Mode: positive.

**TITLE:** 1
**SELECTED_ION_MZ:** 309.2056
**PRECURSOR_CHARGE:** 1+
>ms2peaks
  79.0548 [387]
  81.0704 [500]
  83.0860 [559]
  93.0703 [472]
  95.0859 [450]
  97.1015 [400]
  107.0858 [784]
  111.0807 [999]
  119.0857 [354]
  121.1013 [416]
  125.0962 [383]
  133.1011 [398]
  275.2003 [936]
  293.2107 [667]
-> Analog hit: FA 18:2;O3 | [M+H-2H2O]+ | delta +15.9949 | +O. (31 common, 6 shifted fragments) Ion formula C18H29O4+. Likely change: an extra oxygen (hydroxylated or oxidized form). The link is tentative. RT 9.7 min.
Fragment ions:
133.1011 = C10H13+
125.0962 = C8H13O+
121.1013 = C9H13+
119.0857 = C9H11+
111.0807 = C7H11O+
107.0858 = C8H11+
97.1015 = C7H13+
95.0859 = C7H11+
93.0703 = C7H9+
83.0860 = C6H11+
81.0704 = C6H9+
79.0548 = C6H7+

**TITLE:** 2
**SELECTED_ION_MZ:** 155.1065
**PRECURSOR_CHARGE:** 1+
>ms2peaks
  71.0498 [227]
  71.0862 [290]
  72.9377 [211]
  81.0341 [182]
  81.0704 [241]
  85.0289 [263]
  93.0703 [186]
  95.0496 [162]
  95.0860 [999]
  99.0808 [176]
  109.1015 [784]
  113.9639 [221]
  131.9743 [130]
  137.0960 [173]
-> The ion is C9H15O2+. Estimated probability 1.00. RT 9.7 min.
Fragment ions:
137.0960 = C9H13O+
109.1015 = C8H13+
99.0808 = C6H11O+
95.0860 = C7H11+
95.0496 = C6H7O+
93.0703 = C7H9+
85.0289 = C4H5O2+
81.0704 = C6H9+
81.0341 = C5H5O+
71.0862 = C5H11+
71.0498 = C4H7O+

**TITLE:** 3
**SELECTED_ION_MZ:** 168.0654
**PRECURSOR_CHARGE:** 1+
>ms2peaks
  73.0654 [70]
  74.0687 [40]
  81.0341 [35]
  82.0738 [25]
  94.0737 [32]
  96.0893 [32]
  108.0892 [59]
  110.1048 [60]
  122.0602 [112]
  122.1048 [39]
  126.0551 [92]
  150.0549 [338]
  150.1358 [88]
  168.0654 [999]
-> The ion is C8H10NO3+. Estimated probability 1.00. RT 9.7 min.
Fragment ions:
168.0654 = C8H10NO3+ (precursor)
150.0549 = C8H8NO2+
126.0551 = C6H8NO2+
122.0602 = C7H8NO+
81.0341 = C5H5O+

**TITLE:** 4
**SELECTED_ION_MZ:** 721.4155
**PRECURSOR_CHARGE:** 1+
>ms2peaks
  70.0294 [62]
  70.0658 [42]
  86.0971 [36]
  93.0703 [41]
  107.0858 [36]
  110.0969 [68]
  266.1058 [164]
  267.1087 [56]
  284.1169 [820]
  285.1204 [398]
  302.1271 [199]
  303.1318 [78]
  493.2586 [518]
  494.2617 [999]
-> No annotation. RT 9.5 min.

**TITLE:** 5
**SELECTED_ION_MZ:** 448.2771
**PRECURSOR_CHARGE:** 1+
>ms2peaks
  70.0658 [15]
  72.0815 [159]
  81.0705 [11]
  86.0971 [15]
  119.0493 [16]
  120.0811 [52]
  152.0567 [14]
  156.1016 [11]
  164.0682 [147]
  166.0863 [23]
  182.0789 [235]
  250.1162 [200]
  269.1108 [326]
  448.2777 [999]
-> Unknown. RT 10.6 min.

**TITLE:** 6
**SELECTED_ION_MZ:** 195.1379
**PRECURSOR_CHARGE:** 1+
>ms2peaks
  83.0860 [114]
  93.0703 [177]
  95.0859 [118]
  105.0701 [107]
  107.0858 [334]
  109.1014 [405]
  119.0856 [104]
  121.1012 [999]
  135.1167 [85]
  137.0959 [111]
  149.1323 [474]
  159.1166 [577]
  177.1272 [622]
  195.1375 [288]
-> The ion is C12H19O2+. Estimated probability 1.00. RT 9.6 min.
Fragment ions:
195.1375 = C12H19O2+ (precursor)
177.1272 = C12H17O+
159.1166 = C12H15+
149.1323 = C11H17+
137.0959 = C9H13O+
135.1167 = C10H15+
121.1012 = C9H13+
119.0856 = C9H11+
109.1014 = C8H13+
107.0858 = C8H11+
105.0701 = C8H9+
95.0859 = C7H11+
93.0703 = C7H9+
83.0860 = C6H11+

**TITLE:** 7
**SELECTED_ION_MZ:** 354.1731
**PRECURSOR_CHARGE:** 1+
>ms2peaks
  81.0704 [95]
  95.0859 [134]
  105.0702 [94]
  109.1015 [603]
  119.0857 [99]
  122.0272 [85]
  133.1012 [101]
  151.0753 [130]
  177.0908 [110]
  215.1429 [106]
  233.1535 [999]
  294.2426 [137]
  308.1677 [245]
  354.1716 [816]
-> Unknown. RT 9.3 min.

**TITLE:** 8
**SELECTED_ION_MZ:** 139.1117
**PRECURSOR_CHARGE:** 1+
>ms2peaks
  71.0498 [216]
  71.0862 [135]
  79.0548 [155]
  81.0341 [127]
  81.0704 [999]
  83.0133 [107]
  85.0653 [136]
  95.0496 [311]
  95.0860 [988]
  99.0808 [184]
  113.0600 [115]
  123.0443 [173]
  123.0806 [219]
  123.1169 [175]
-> The ion is C9H15O+. Estimated probability 0.99. RT 9.4 min.
Fragment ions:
123.0806 = C8H11O+
99.0808 = C6H11O+
95.0860 = C7H11+
95.0496 = C6H7O+
85.0653 = C5H9O+
81.0704 = C6H9+
81.0341 = C5H5O+
79.0548 = C6H7+
71.0862 = C5H11+
71.0498 = C4H7O+

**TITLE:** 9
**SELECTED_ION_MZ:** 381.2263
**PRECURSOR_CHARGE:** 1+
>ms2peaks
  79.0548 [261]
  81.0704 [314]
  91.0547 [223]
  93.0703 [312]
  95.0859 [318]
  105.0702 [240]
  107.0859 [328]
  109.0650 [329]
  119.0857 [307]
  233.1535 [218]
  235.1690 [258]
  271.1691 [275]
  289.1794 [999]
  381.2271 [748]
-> The ion is best explained as C21H33O6+. RT 9.4 min.
Fragment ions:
381.2271 = C21H33O6+ (precursor)
289.1794 = C18H25O3+
271.1691 = C18H23O2+
235.1690 = C15H23O2+
233.1535 = C15H21O2+
119.0857 = C9H11+
109.0650 = C7H9O+
107.0859 = C8H11+
105.0702 = C8H9+
95.0859 = C7H11+
93.0703 = C7H9+
91.0547 = C7H7+
81.0704 = C6H9+
79.0548 = C6H7+

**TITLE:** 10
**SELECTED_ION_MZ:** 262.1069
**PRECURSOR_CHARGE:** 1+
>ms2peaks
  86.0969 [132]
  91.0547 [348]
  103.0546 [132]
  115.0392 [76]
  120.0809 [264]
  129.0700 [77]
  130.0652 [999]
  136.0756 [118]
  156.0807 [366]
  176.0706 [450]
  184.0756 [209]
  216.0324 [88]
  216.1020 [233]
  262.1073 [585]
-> The ion is C14H16NO4+. Estimated probability 0.94. RT 10.1 min.
Fragment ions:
262.1073 = C14H16NO4+ (precursor)
216.1020 = C13H14NO2+
184.0756 = C12H10NO+
176.0706 = C10H10NO2+
156.0807 = C11H10N+
136.0756 = C8H10NO+
130.0652 = C9H8N+
129.0700 = C10H9+
120.0809 = C8H10N+
115.0392 = C5H7O3+
103.0546 = C8H7+
91.0547 = C7H7+

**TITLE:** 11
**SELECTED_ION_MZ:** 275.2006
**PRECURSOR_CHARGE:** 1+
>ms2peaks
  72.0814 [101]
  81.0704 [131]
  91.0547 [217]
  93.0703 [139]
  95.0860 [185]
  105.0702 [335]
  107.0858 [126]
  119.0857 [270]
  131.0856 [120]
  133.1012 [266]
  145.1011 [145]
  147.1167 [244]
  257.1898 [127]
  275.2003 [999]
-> The ion is C18H27O2+. Class: Fatty Acyls. Estimated probability 1.00. RT 9.2 min.
Fragment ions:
275.2003 = C18H27O2+ (precursor)
257.1898 = C18H25O+
147.1167 = C11H15+
145.1011 = C11H13+
133.1012 = C10H13+
131.0856 = C10H11+
119.0857 = C9H11+
107.0858 = C8H11+
105.0702 = C8H9+
95.0860 = C7H11+
93.0703 = C7H9+
91.0547 = C7H7+
81.0704 = C6H9+

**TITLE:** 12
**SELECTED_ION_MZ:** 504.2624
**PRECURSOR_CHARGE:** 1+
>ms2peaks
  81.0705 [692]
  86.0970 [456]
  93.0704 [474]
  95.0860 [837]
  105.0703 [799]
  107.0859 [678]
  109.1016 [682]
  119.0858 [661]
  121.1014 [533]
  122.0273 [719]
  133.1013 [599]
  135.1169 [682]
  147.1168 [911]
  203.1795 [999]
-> Ion C24H42NO8S+, likely [M+H]+ of C24H41NO8S; structure open. Class: Prenol lipids. Estimated probability 0.94. RT 9.0 min.
Fragment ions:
203.1795 = C15H23+
147.1168 = C11H15+
135.1169 = C10H15+
133.1013 = C10H13+
122.0273 = C3H8NO2S+
121.1014 = C9H13+
119.0858 = C9H11+
109.1016 = C8H13+
107.0859 = C8H11+
105.0703 = C8H9+
95.0860 = C7H11+
93.0704 = C7H9+
86.0970 = C5H12N+
81.0705 = C6H9+

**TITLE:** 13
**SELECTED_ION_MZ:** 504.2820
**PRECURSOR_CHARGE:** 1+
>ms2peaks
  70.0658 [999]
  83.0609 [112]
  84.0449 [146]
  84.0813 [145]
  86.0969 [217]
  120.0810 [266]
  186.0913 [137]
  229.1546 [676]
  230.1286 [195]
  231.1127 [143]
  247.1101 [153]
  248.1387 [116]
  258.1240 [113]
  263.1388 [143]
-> Ion C25H38N5O6+, likely [M+H]+ of C25H37N5O6; structure open. Estimated probability 0.98. RT 8.3 min.
Fragment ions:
263.1388 = C14H19N2O3+
258.1240 = C14H16N3O2+
248.1387 = C13H18N3O2+
247.1101 = C16H13N3+•
231.1127 = C13H15N2O2+
230.1286 = C13H16N3O+
229.1546 = C11H21N2O3+
186.0913 = C12H12NO+
120.0810 = C8H10N+
86.0969 = C5H12N+
84.0813 = C5H10N+
84.0449 = C4H6NO+
83.0609 = C4H7N2+
70.0658 = C4H8N+

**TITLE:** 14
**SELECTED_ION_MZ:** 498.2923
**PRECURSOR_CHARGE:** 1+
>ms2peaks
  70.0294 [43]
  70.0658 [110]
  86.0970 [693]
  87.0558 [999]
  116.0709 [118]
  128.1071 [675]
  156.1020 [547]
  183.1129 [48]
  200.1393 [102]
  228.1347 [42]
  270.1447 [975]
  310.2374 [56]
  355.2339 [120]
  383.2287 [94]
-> Ion C23H40N5O7+, likely [M+H]+ of C23H39N5O7; structure open. Estimated probability 0.99. RT 9.0 min.
Fragment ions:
383.2287 = C18H31N4O5+
355.2339 = C17H31N4O4+
310.2374 = C18H32NO3+
270.1447 = C12H20N3O4+
228.1347 = C10H18N3O3+
200.1393 = C9H18N3O2+
183.1129 = C9H15N2O2+
156.1020 = C8H14NO2+
128.1071 = C7H14NO+
116.0709 = C5H10NO2+
87.0558 = C3H7N2O+
86.0970 = C5H12N+
70.0658 = C4H8N+
70.0294 = C3H4NO+

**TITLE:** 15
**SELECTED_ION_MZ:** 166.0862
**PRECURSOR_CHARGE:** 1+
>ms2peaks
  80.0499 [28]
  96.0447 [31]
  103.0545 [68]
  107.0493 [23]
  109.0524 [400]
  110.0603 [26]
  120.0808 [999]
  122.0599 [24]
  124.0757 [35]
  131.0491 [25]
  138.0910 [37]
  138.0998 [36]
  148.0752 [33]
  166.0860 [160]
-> The ion is C9H12NO2+. Class: Carboxylic acids and derivatives. Estimated probability 1.00. RT 8.0 min.
Fragment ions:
166.0860 = C9H12NO2+ (precursor)
120.0808 = C8H10N+
109.0524 = C6H7NO+•
103.0545 = C8H7+

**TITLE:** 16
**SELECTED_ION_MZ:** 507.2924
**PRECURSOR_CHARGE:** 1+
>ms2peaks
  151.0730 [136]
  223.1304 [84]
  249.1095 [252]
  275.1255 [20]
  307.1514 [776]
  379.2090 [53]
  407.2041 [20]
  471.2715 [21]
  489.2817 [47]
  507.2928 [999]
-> Ion C26H44NaO8+, likely [M+Na]+ of C26H44O8; structure open. Estimated probability 0.98. RT 10.1 min.
Fragment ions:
507.2928 = C26H44NaO8+ (precursor)
489.2817 = C26H42NaO7+
379.2090 = C19H32NaO6+
307.1514 = C15H24NaO5+
249.1095 = C12H18NaO4+
223.1304 = C11H20NaO3+
151.0730 = C7H12NaO2+

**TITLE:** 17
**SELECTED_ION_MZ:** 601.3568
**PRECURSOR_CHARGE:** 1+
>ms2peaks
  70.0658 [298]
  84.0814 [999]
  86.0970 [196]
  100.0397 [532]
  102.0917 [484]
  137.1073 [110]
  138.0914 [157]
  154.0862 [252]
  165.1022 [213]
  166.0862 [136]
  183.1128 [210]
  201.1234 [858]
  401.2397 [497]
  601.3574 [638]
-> Putatively deferrioxamine E (C27H48N6O9, [M+H]+): ON1CCCCCNC(=O)CCC(=O)N(O)CCCCCNC(=O)CCC(=O)N(O)CCCCCNC(=O)CCC1=O. Compound class: Phenylpropanoids and polyketides / Macrolactams. RT 8.6 min.
Fragment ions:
601.3574 = C27H49N6O9+ (precursor)
401.2397 = C18H33N4O6+
201.1234 = C9H17N2O3+
183.1128 = C9H15N2O2+
166.0862 = C9H12NO2+
165.1022 = C9H13N2O+
154.0862 = C8H12NO2+
138.0914 = C8H12NO+
137.1073 = C8H13N2+
102.0917 = C5H12NO+
100.0397 = C4H6NO2+
86.0970 = C5H12N+
84.0814 = C5H10N+
70.0658 = C4H8N+

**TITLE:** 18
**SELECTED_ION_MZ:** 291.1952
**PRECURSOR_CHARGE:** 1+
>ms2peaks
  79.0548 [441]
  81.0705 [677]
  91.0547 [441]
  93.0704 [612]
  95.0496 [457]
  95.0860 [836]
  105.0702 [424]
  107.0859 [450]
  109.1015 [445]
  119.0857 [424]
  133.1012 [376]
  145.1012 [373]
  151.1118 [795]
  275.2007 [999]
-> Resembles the [M+H-2H2O]+ spectrum of FA 18:2;O3 (m/z 293.2111); the precursor differs by -H2. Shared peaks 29, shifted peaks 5. Ion formula C18H27O3+. The link is tentative. RT 9.3 min.
Fragment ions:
151.1118 = C10H15O+
145.1012 = C11H13+
133.1012 = C10H13+
119.0857 = C9H11+
109.1015 = C8H13+
107.0859 = C8H11+
105.0702 = C8H9+
95.0860 = C7H11+
95.0496 = C6H7O+
93.0704 = C7H9+
91.0547 = C7H7+
81.0705 = C6H9+
79.0548 = C6H7+

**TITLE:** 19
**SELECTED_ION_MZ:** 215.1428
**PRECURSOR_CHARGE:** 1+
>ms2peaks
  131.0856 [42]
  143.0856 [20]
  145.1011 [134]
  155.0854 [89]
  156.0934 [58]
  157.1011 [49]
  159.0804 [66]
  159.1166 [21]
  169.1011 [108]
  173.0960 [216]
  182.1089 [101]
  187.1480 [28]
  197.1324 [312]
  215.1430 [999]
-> The ion is C15H19O+. Class: Prenol lipids. Estimated probability 1.00. RT 10.0 min.
Fragment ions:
215.1430 = C15H19O+ (precursor)
197.1324 = C15H17+
187.1480 = C14H19+
182.1089 = C14H14+•
173.0960 = C12H13O+
169.1011 = C13H13+
159.1166 = C12H15+
159.0804 = C11H11O+
157.1011 = C12H13+
156.0934 = C12H12+•
155.0854 = C12H11+
145.1011 = C11H13+
143.0856 = C11H11+
131.0856 = C10H11+

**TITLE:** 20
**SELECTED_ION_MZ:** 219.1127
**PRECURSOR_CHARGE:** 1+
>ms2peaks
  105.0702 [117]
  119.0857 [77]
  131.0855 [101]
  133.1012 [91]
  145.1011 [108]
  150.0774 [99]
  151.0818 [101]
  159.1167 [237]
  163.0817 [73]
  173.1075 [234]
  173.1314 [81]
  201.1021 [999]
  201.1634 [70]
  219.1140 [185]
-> The ion is C12H15N2O2+. Estimated probability 0.99. RT 8.9 min.
Fragment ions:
219.1140 = C12H15N2O2+ (precursor)
201.1021 = C12H13N2O+
173.1075 = C11H13N2+
145.1011 = C11H13+
133.1012 = C10H13+
131.0855 = C10H11+
119.0857 = C9H11+
105.0702 = C8H9+

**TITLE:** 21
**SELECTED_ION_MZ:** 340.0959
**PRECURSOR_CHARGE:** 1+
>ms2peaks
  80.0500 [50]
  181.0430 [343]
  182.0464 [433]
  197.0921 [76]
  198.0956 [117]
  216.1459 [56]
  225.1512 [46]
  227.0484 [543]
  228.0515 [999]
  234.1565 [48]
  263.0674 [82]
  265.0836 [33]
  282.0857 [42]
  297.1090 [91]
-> Unassigned. RT 9.5 min.

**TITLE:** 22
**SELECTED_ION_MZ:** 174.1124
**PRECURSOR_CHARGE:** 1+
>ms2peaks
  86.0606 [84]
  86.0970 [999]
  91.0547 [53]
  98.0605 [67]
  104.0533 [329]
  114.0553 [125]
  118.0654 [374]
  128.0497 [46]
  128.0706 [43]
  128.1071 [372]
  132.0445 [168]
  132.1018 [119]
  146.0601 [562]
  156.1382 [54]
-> Ion C8H16NO3+, likely [M+H]+ of C8H15NO3; structure open. Class: Carboxylic acids and derivatives. Estimated probability 0.93. RT 8.7 min.
Fragment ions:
132.1018 = C6H14NO2+
128.1071 = C7H14NO+
128.0706 = C6H10NO2+
114.0553 = C5H8NO2+
98.0605 = C5H8NO+
91.0547 = C7H7+
86.0970 = C5H12N+
86.0606 = C4H8NO+
Candidates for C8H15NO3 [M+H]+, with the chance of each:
N-acetyl-l-leucine, CC(=O)NC(CC(C)C)C(=O)O: 0.42
N-Acetyl-allo-isoleucine, CCC(C)C(NC(C)=O)C(=O)O: 0.16
N-acetyl-d-norleucine, CCCCC(NC(C)=O)C(=O)O: 0.05
none of these: 0.37

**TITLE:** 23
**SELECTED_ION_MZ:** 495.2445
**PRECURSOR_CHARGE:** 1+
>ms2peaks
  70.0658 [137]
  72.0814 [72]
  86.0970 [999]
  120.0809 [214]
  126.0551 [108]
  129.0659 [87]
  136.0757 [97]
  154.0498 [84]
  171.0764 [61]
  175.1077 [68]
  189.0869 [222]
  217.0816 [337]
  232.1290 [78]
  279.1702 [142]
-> Ion C23H35N4O8+, likely [M+H]+ of C23H34N4O8; structure open. Class: Polypeptides. Estimated probability 0.98. RT 8.1 min.
Fragment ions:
279.1702 = C15H23N2O3+
232.1290 = C9H18N3O4+
217.0816 = C8H13N2O5+
189.0869 = C7H13N2O4+
175.1077 = C7H15N2O3+
171.0764 = C7H11N2O3+
154.0498 = C7H8NO3+
136.0757 = C8H10NO+
129.0659 = C5H9N2O2+
126.0551 = C6H8NO2+
120.0809 = C8H10N+
86.0970 = C5H12N+
72.0814 = C4H10N+
70.0658 = C4H8N+

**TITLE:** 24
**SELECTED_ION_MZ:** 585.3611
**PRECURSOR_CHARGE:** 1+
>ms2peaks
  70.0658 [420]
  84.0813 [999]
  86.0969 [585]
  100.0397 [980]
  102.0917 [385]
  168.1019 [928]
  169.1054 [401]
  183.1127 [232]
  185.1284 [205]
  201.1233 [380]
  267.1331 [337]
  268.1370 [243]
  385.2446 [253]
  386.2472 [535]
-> Tentative: dehydroxynocardamine (C27H48N6O8, [M+H]+), O=C1CCC(=O)NCCCCCN(O)C(=O)CCC(=O)NCCCCCN(O)C(=O)CCC(=O)NCCCCCN1, or a close isomer. Class: Phenylpropanoids and polyketides > Macrolactams. RT 8.5 min.
Fragment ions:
385.2446 = C18H33N4O5+
267.1331 = C11H17N5O3+•
201.1233 = C9H17N2O3+
185.1284 = C9H17N2O2+
183.1127 = C9H15N2O2+
168.1019 = C9H14NO2+
102.0917 = C5H12NO+
100.0397 = C4H6NO2+
86.0969 = C5H12N+
84.0813 = C5H10N+

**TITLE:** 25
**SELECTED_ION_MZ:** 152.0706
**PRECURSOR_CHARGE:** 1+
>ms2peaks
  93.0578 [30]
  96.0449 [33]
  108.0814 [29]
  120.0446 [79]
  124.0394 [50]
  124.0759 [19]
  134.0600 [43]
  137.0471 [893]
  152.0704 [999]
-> The ion is C8H10NO2+. Class: Benzene and substituted derivatives. Estimated probability 1.00. RT 9.0 min.
Fragment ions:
152.0704 = C8H10NO2+ (precursor)
137.0471 = C7H7NO2+•
134.0600 = C8H8NO+
124.0394 = C6H6NO2+
120.0446 = C7H6NO+

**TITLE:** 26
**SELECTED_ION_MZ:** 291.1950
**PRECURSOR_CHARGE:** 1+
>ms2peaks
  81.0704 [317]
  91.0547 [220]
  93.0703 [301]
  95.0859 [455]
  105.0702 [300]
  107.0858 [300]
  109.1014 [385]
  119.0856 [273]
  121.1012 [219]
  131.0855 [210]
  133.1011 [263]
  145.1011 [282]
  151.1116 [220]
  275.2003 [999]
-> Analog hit: FA 18:2;O3 | [M+H-2H2O]+ | delta -2.0157 | -H2. (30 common, 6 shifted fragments) Ion formula C18H27O3+. The link is tentative. RT 9.4 min.
Fragment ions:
151.1116 = C10H15O+
145.1011 = C11H13+
133.1011 = C10H13+
131.0855 = C10H11+
121.1012 = C9H13+
119.0856 = C9H11+
109.1014 = C8H13+
107.0858 = C8H11+
105.0702 = C8H9+
95.0859 = C7H11+
93.0703 = C7H9+
91.0547 = C7H7+
81.0704 = C6H9+

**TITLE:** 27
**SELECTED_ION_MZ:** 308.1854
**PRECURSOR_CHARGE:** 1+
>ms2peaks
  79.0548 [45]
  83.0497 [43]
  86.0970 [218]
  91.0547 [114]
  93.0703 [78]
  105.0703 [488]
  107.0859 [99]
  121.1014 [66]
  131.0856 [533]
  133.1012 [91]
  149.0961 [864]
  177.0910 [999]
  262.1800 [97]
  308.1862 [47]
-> Neutral formula C17H25NO4 ([M+H]+); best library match C-7-methyl substituted CFA-Ile, SMILES CCC(C)C(NC(=O)C1=CC(C)CC2C(=O)CCC12)C(=O)O. Isomers are not excluded. RT 10.2 min.
Fragment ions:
308.1862 = C17H26NO4+ (precursor)
262.1800 = C16H24NO2+
177.0910 = C11H13O2+
149.0961 = C10H13O+
133.1012 = C10H13+
131.0856 = C10H11+
121.1014 = C9H13+
107.0859 = C8H11+
105.0703 = C8H9+
93.0703 = C7H9+
91.0547 = C7H7+
86.0970 = C5H12N+
83.0497 = C5H7O+
79.0548 = C6H7+

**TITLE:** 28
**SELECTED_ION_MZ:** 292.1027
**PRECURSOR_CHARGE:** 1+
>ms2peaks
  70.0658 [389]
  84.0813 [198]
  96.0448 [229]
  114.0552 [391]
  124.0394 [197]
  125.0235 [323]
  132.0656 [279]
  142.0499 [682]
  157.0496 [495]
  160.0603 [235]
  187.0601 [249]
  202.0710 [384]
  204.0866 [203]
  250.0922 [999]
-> The ion is C11H18NO8+. Estimated probability 1.00. RT 7.9 min.
Fragment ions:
250.0922 = C9H16NO7+
204.0866 = C8H14NO5+
202.0710 = C8H12NO5+
187.0601 = C8H11O5+
160.0603 = C6H10NO4+
157.0496 = C7H9O4+
142.0499 = C6H8NO3+
132.0656 = C5H10NO3+
125.0235 = C6H5O3+
124.0394 = C6H6NO2+
114.0552 = C5H8NO2+
96.0448 = C5H6NO+
84.0813 = C5H10N+
70.0658 = C4H8N+

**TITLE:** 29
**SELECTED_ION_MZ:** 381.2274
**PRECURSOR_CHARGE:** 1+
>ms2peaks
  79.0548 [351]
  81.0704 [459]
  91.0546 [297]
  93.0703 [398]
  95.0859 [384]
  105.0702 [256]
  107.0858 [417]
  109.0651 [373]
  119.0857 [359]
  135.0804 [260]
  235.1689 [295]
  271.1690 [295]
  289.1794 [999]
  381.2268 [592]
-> Formula only (level 4): ion C21H33O6+; adduct uncertain. RT 9.4 min.
Fragment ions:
381.2268 = C21H33O6+ (precursor)
289.1794 = C18H25O3+
271.1690 = C18H23O2+
235.1689 = C15H23O2+
135.0804 = C9H11O+
119.0857 = C9H11+
109.0651 = C7H9O+
107.0858 = C8H11+
105.0702 = C8H9+
95.0859 = C7H11+
93.0703 = C7H9+
91.0546 = C7H7+
81.0704 = C6H9+
79.0548 = C6H7+

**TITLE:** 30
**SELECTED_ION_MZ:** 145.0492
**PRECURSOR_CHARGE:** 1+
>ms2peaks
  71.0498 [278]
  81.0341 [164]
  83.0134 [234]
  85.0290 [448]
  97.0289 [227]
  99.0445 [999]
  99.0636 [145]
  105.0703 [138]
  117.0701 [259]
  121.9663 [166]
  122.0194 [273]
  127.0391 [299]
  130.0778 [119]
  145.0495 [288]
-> The ion is C6H9O4+. Estimated probability 1.00. RT 8.2 min.
Fragment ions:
145.0495 = C6H9O4+ (precursor)
127.0391 = C6H7O3+
99.0445 = C5H7O2+
97.0289 = C5H5O2+
85.0290 = C4H5O2+
83.0134 = C4H3O2+
81.0341 = C5H5O+
71.0498 = C4H7O+

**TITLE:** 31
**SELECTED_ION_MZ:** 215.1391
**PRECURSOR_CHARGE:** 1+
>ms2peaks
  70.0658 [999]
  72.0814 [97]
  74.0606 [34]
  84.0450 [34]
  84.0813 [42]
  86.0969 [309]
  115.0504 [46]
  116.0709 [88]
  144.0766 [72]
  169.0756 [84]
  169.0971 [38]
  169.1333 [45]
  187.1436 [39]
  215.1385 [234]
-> The ion is C10H19N2O3+. Class: Carboxylic acids and derivatives. Estimated probability 1.00. RT 8.1 min.
Fragment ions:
215.1385 = C10H19N2O3+ (precursor)
169.1333 = C9H17N2O+
116.0709 = C5H10NO2+
115.0504 = C4H7N2O2+
86.0969 = C5H12N+
84.0813 = C5H10N+
72.0814 = C4H10N+
70.0658 = C4H8N+

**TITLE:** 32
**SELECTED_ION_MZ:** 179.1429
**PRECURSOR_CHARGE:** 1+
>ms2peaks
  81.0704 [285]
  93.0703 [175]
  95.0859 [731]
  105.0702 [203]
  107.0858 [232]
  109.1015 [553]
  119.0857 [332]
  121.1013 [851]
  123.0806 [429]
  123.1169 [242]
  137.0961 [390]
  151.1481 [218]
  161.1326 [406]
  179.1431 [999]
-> The ion is C12H19O+. Estimated probability 1.00. RT 9.6 min.
Fragment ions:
179.1431 = C12H19O+ (precursor)
161.1326 = C12H17+
151.1481 = C11H19+
137.0961 = C9H13O+
123.1169 = C9H15+
123.0806 = C8H11O+
121.1013 = C9H13+
119.0857 = C9H11+
109.1015 = C8H13+
107.0858 = C8H11+
105.0702 = C8H9+
95.0859 = C7H11+
93.0703 = C7H9+
81.0704 = C6H9+

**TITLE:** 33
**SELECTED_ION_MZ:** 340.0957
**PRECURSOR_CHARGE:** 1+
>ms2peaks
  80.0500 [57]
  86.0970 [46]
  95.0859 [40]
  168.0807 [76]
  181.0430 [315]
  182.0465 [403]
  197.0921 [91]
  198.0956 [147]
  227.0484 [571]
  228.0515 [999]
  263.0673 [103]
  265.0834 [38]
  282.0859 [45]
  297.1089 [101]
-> Unassigned. RT 9.6 min.

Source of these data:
Organism or sample type: Streptomyces clavuligerus
Strain: ATCC 27064
Project: Streptomyces clavuligerus Lab
Repository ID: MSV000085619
